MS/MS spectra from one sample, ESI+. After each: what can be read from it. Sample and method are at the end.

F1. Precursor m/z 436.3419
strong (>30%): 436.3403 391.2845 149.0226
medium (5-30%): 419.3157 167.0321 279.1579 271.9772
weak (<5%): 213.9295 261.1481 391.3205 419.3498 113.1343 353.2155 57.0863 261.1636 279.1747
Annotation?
C26H46NO4+; most likely C26H42O4 as [M+NH4]+. No structure assigned. Class: Benzene and substituted derivatives. tR 3.5 min.
Peak assignments: 436.3403 C26H46NO4+ (precursor) | 419.3157 C26H43O4+ | 391.3205 C25H43O3+ | 391.2845 C24H39O4+ | 279.1579 C16H23O4+ | 149.0226 C8H5O3+

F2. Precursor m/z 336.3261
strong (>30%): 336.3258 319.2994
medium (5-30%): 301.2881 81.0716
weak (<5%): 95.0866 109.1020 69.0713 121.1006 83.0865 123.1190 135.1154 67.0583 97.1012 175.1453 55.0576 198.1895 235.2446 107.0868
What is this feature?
Ion formula C22H42NO+; adduct and structure open. tR 3.8 min.
Peak assignments: 336.3258 C22H42NO+ (precursor) | 319.2994 C22H39O+ | 301.2881 C22H37+ | 121.1006 C9H13+ | 109.1020 C8H13+ | 97.1012 C7H13+ | 83.0865 C6H11+

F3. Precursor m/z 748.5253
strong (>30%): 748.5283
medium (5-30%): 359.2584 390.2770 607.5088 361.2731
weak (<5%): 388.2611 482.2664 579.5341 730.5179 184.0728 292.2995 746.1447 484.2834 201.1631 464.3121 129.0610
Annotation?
Ion formula C43H75NO7P+; adduct and structure open. tR 6.4 min.
Peak assignments: 748.5283 C43H75NO7P+ (precursor) | 730.5179 C43H73NO6P+ | 607.5088 C41H67O3+ | 579.5341 C37H71O4+ | 482.2664 C25H41NO6P+ | 361.2731 C23H37O3+ | 359.2584 C23H35O3+ | 184.0728 C5H15NO4P+

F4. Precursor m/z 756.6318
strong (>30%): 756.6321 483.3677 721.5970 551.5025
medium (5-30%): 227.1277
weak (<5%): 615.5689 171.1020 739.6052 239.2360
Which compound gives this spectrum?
Ion formula C44H86NO8+; adduct and structure open. tR 7.6 min.
Peak assignments: 756.6321 C44H86NO8+ (precursor) | 721.5970 C44H81O7+ | 551.5025 C35H67O4+ | 483.3677 C28H51O6+ | 227.1277 C12H19O4+

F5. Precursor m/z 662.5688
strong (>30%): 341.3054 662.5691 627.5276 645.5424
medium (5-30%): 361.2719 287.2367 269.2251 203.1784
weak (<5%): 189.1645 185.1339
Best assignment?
Ion formula probably C41H76NO5+. tR 8.1 min.
Peak assignments: 662.5691 C41H76NO5+ (precursor) | 645.5424 C41H73O5+ | 361.2719 C23H37O3+ | 341.3054 C21H41O3+ | 287.2367 C20H31O+ | 269.2251 C20H29+ | 203.1784 C15H23+

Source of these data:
Source: Homo sapiens
Material: plasma
Project: Metabolomics Workbench ST000708 - GNPS - Metabolic effects of weight reduction of very low energy diet vs dietary counseling
Tags: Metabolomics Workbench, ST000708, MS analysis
